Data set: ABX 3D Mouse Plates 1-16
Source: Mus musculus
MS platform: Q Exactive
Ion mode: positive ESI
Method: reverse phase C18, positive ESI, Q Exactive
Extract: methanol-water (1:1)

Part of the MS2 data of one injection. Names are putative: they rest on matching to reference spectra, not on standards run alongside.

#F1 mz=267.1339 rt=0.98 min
267.1339 9 precursor
249.1239 5 C13H17N2O3+ (loss of H2O)
221.1288 8 C12H17N2O2+ (loss of CH2O2)
166.0865 56 C9H12NO2+ (piece *NC(Cc1ccccc1)C(=O)O)
120.0809 41 C8H10N+ phenylalanine immonium
74.0604 100 C3H8NO+
58.0657 4 C3H8N+
56.0501 9 C3H6N+
Best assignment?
Putatively H-Thr-Phe-OH (C13H18N2O4, [M+H]+): C(Cc1ccccc1)(NC(=O)C(N)C(C)O)C(=O)O

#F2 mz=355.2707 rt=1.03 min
355.2699 29 precursor
337.2602 24 C18H33N4O2+ (loss of H2O)
320.2303 9
259.9560 6
231.1353 6
199.1764 6
197.1655 32 C11H21N2O+
129.1022 23 C6H13N2O+
110.0706 8 C5H8N3+
105.0770 7
86.0965 32 C5H12N+
84.0809 100 C5H10N+
79.0247 6
70.0656 30 C4H8N+
Identity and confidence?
Composition C18H35N4O3+; not identified further. (p = 0.98)

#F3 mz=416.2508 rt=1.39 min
270.1810 8 C13H24N3O3+
258.2219 6
197.1290 10 C10H17N2O2+
186.1236 10 C8H16N3O2+
183.1497 11 C10H19N2O+
171.1130 34 C8H15N2O2+
169.1337 11 C9H17N2O+
143.1181 19 C7H15N2O+
139.0665 6
129.1025 20 C6H13N2O+
86.0966 69 C5H12N+
84.0807 6 C5H10N+
72.0811 100 C4H10N+
70.0654 44 C4H8N+
Which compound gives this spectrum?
Likely formula C18H33N5O6 ([M+H]+, ion C18H34N5O6+). (p = 0.90)

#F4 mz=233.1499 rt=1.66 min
233.1488 6 precursor
173.1290 43 C8H17N2O2+ (loss of C2H4O2)
146.1176 100 C7H16NO2+ (loss of C3H5NO2)
86.0965 84 C5H12N+
84.9597 5
60.0450 30 C2H6NO+
What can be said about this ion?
Likely formula C10H20N2O4 ([M+H]+, ion C10H21N2O4+). (p = 0.98).
Ranked candidates for C10H20N2O4 [M+H]+: CCC(C)C(NC(=O)C(N)CO)C(=O)OC (in silico) 0.12; none of these 0.88

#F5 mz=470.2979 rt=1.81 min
244.1288 100 C10H18N3O4+
147.0763 38 C5H11N2O3+
130.8500 5
130.0498 9 C5H8NO3+
86.0966 31 C5H12N+
70.0656 57 C4H8N+
64.0561 5
59.9969 5
Best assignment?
Composition C22H40N5O6+; not identified further. (p = 0.99)

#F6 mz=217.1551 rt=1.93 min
194.9433 5
158.0303 6
157.1338 16 C8H17N2O+ (loss of C2H4O2)
157.0263 32
146.1176 100 C7H16NO2+ (loss of C3H5NO)
86.0966 84 C5H12N+
70.0657 4 C4H8N+
Identity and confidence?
Likely formula C10H20N2O3 ([M+H]+, ion C10H21N2O3+). (p = 0.97)

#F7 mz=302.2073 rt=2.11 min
185.1292 8 C9H17N2O2+
171.1131 15 C8H15N2O2+
157.1337 32 C8H17N2O+
147.1126 6 C6H15N2O2+
143.1181 70 C7H15N2O+
129.1025 70 C6H13N2O+
120.0811 72 C8H10N+
116.9589 6
86.0967 100 C5H12N+
84.0810 58 C5H10N+
84.0446 9 C4H6NO+
74.0606 10 C3H8NO+
72.0812 87 C4H10N+
70.0654 74 C4H8N+
Annotation?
Likely formula C14H27N3O4 ([M+H]+, ion C14H28N3O4+). (p = 0.94)

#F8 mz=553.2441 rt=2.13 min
276.1334 11 C12H16N6O2+•
261.0912 28
260.1070 27
242.0803 9 C6H16N3O5S+
165.1023 26 C9H13N2O+
129.1026 67 C6H13N2O+
120.0809 100 C8H10N+
110.0711 11 C5H8N3+
101.0712 10 C4H9N2O+
86.0966 34 C5H12N+
84.0811 34 C5H10N+
84.0446 9 C4H6NO+
72.0813 9 C4H10N+
70.0655 41 C4H8N+
Best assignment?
Likely formula C24H36N6O7S ([M+H]+, ion C24H37N6O7S+). (p = 0.95).
Ranked candidates for C24H36N6O7S [M+H]+: CSCCC(NC(=O)C(CCC(N)=O)NC(=O)C(CCC(N)=O)NC(=O)C(N)Cc1ccccc1)C(=O)O (in silico) 0.21; none of these 0.79

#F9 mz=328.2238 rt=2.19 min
328.2232 9 precursor
299.2194 8
229.1544 14 C11H21N2O3+ (loss of C5H9NO)
215.1400 32 C10H19N2O3+
214.1306 9
211.1444 11 C11H19N2O2+
197.1035 10
183.1495 38 C10H19N2O+
129.1024 18 C6H13N2O+
120.0808 32 C8H10N+
86.0966 47 C5H12N+
84.0810 22 C5H10N+
72.0811 32 C4H10N+
70.0655 100 C4H8N+
Identity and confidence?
Likely formula C16H29N3O4 ([M+H]+, ion C16H30N3O4+). (p = 0.98)

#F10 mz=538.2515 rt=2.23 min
407.1540 6
278.1133 23 C13H16N3O4+
261.0876 12 C13H13N2O4+
244.0931 9 C9H14N3O5+
243.1342 23 C11H19N2O4+
233.0922 18 C12H13N2O3+
226.0822 8 C9H12N3O4+
197.1289 8 C10H17N2O2+
136.0759 100 C8H10NO+
132.1022 8 C6H14NO2+
102.0550 7 C4H8NO2+
86.0966 15 C5H12N+
84.0445 8 C4H6NO+
70.0655 12 C4H8N+
Which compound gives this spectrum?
Likely formula C24H35N5O9 ([M+H]+, ion C24H36N5O9+). (p = 0.99).
Ranked candidates for C24H35N5O9 [M+H]+: CC(C)CC(NC(=O)C(CCC(=O)O)NC(=O)C(CC(N)=O)NC(=O)C(N)Cc1ccc(O)cc1)C(=O)O (in silico) 0.07; CCC(C)C(NC(=O)C(CCC(=O)O)NC(=O)C(CC(N)=O)NC(=O)C(N)Cc1ccc(O)cc1)C(=O)O (in silico) 0.07; none of these 0.86

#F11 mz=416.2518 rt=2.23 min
341.2203 4
228.1347 29 C10H18N3O3+
200.1396 100 C9H18N3O2+
189.1236 10 C8H17N2O3+
183.1130 17 C9H15N2O2+
155.1181 21 C8H15N2O+
141.1023 11 C7H13N2O+
129.1023 8 C6H13N2O+
110.0715 4 C5H8N3+
86.0966 84 C5H12N+
84.0810 9 C5H10N+
84.0448 4 C4H6NO+
72.0811 12 C4H10N+
70.0655 14 C4H8N+
Identity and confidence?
Likely formula C18H33N5O6 ([M+H]+, ion C18H34N5O6+). (p = 0.99)

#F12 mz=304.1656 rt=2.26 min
304.1655 9 precursor
287.1393 14 C16H19N2O3+ (loss of NH3)
205.0975 56 C11H13N2O2+ (piece *NC(Cc1c[nH]c2ccccc12)C(=O)O)
188.0708 94 C11H10NO2+ (piece *C(Cc1c[nH]c2ccccc12)C(=O)O)
170.0601 8 C11H8NO+
159.0920 28 C10H11N2+ tryptophan immonium
146.0604 8 C9H8NO+
144.0809 11 C10H10N+
132.0809 10 C9H10N+ (piece *Cc1c[nH]c2ccccc12)
130.0652 7 C9H8N+ indolylmethyl (quinolinium)
86.0966 9 C5H12N+
84.0808 7 C5H10N+
72.0811 100 C4H10N+ valine immonium
70.0655 7 C4H8N+
What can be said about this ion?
Putatively Val-trp (C16H21N3O3, [M+H]+): c1ccc2[nH]cc(CC(NC(=O)C(N)C(C)C)C(=O)O)c2c1

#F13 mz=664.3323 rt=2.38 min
437.2046 9 C20H29N4O7+
350.1721 32
256.1305 9
238.1189 7 C11H16N3O3+
185.0926 16 C8H13N2O3+
169.0968 36 C8H13N2O2+
157.0979 14 C7H13N2O2+
141.1025 31 C7H13N2O+
129.1024 8 C6H13N2O+
86.0965 38 C5H12N+
84.0809 18 C5H10N+
84.0448 6 C4H6NO+
72.0810 6 C4H10N+
70.0655 100 C4H8N+
Annotation?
Likely formula C30H45N7O10 ([M+H]+, ion C30H46N7O10+). (p = 0.90).
Ranked candidates for C30H45N7O10 [M+H]+: CC(C)CC(N)C(=O)NC(CC(N)=O)C(=O)NC(CO)C(=O)N1CCCC1C(=O)NC(C)C(=O)NC(Cc1ccc(O)cc1)C(=O)O (in silico) 0.17; none of these 0.83

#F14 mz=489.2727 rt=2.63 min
376.1865 15 C19H26N3O5+
279.1339 15 C14H19N2O4+
211.1447 10 C11H19N2O2+
183.1491 20 C10H19N2O+
129.1022 11 C6H13N2O+
126.0550 5 C6H8NO2+
120.0810 7 C8H10N+
110.0715 15 C5H8N3+
102.0549 6 C4H8NO2+
86.0966 46 C5H12N+
84.0809 12 C5H10N+
84.0445 11 C4H6NO+
72.0812 19 C4H10N+
70.0655 100 C4H8N+
What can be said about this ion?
Likely formula C25H36N4O6 ([M+H]+, ion C25H37N4O6+). (p = 0.93).
Ranked candidates for C25H36N4O6 [M+H]+: CCC(C)C(N)C(=O)N1CCCC1C(=O)N1CCCC1C(=O)NC(Cc1ccc(O)cc1)C(=O)O (in silico) 0.09; CC(C)CC(N)C(=O)N1CCCC1C(=O)N1CCCC1C(=O)NC(Cc1ccc(O)cc1)C(=O)O (in silico) 0.07; none of these 0.84

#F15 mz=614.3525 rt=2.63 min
229.1550 80 C11H21N2O3+
187.1442 11 C9H19N2O2+
185.1289 26 C9H17N2O2+
157.1340 15 C8H17N2O+
136.0758 17 C8H10NO+
129.1027 29 C6H13N2O+
110.0714 11 C5H8N3+
101.0711 12 C4H9N2O+
87.0554 7 C3H7N2O+
86.0966 69 C5H12N+
84.0809 20 C5H10N+
84.0446 16 C4H6NO+
72.0810 25 C4H10N+
70.0655 100 C4H8N+
What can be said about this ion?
Likely formula C27H47N7O9 ([M+H]+, ion C27H48N7O9+). (p = 0.98)

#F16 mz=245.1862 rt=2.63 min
245.1865 6 precursor
146.1177 62 C7H16NO2+ (loss of C5H9NO)
86.0966 53 C5H12N+
72.0811 100 C4H10N+
70.0656 6 C4H8N+
55.0549 5 C4H7+
What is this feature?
Likely formula C12H24N2O3 ([M+H]+, ion C12H25N2O3+). (p = 1.00)

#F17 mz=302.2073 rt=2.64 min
189.1236 9 C8H17N2O3+
171.1129 12 C8H15N2O2+
143.1181 38 C7H15N2O+
132.1022 8 C6H14NO2+
129.1025 5 C6H13N2O+
86.0966 100 C5H12N+
84.0810 7 C5H10N+
75.0556 4 C2H7N2O+
72.0811 5 C4H10N+
70.0656 11 C4H8N+
69.0704 5 C5H9+
Identity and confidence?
Likely formula C14H27N3O4 ([M+H]+, ion C14H28N3O4+). (p = 1.00)

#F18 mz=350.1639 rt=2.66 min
350.1638 73 precursor
332.1526 57 C15H26NO5S+ (loss of H2O)
258.1164 56 C12H20NO3S+ (loss of C3H8O3)
230.1208 39 C11H20NO2S+
212.1105 76 C11H18NOS+
132.0116 92 C4H6NO2S+
129.1023 43
120.0807 47 C8H10N+
97.0107 38 C5H5S+
86.0966 100 C5H12N+
86.0060 37 C3H4NS+
84.0810 62 C5H10N+
72.0811 45 C4H10N+
70.0655 96 C4H8N+
What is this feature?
Likely formula C15H27NO6S ([M+H]+, ion C15H28NO6S+). (p = 0.90).
Ranked candidates for C15H27NO6S [M+H]+: O=C(CCCCCCCC1NC(C(=O)O)CS1)OCC(O)CO (in silico) 0.21; none of these 0.79

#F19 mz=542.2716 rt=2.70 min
458.2307 15 C24H32N3O6+ (loss of CH8O4)
295.1654 27 C15H23N2O4+
293.1503 17 C15H21N2O4+
279.1706 21 C15H23N2O3+
265.1546 31 C14H21N2O3+
187.1443 25 C9H19N2O2+
129.1023 27 C6H13N2O+
120.0811 21 C8H10N+
110.0715 16 C5H8N3+
86.0966 100 C5H12N+
84.0810 23 C5H10N+
84.0447 22 C4H6NO+
72.0812 37 C4H10N+
70.0655 77 C4H8N+
Annotation?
Likely formula C25H39N3O10 ([M+H]+, ion C25H40N3O10+). (p = 0.91).
Ranked candidates for C25H39N3O10 [M+H]+: CCC(C)C(NC(=O)C(NCC(=O)C(O)C(O)C(O)CO)C(C)O)C(=O)NC(Cc1ccccc1)C(=O)O (in silico) 0.17; none of these 0.83

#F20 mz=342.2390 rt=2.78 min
342.2398 9 precursor
230.1584 5
229.1550 85 C11H21N2O3+
211.1442 13 C11H19N2O2+
183.1494 23 C10H19N2O+
120.0807 5
86.0966 33 C5H12N+
72.0812 5 C4H10N+
70.0655 100 C4H8N+
Identity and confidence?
[M+H]+ of diprotin A (C17H31N3O4); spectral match. CCC(C)C(N)C(=O)N1CCCC1C(=O)NC(C(=O)O)C(C)CC Regioisomers cannot be ruled out by MS2.
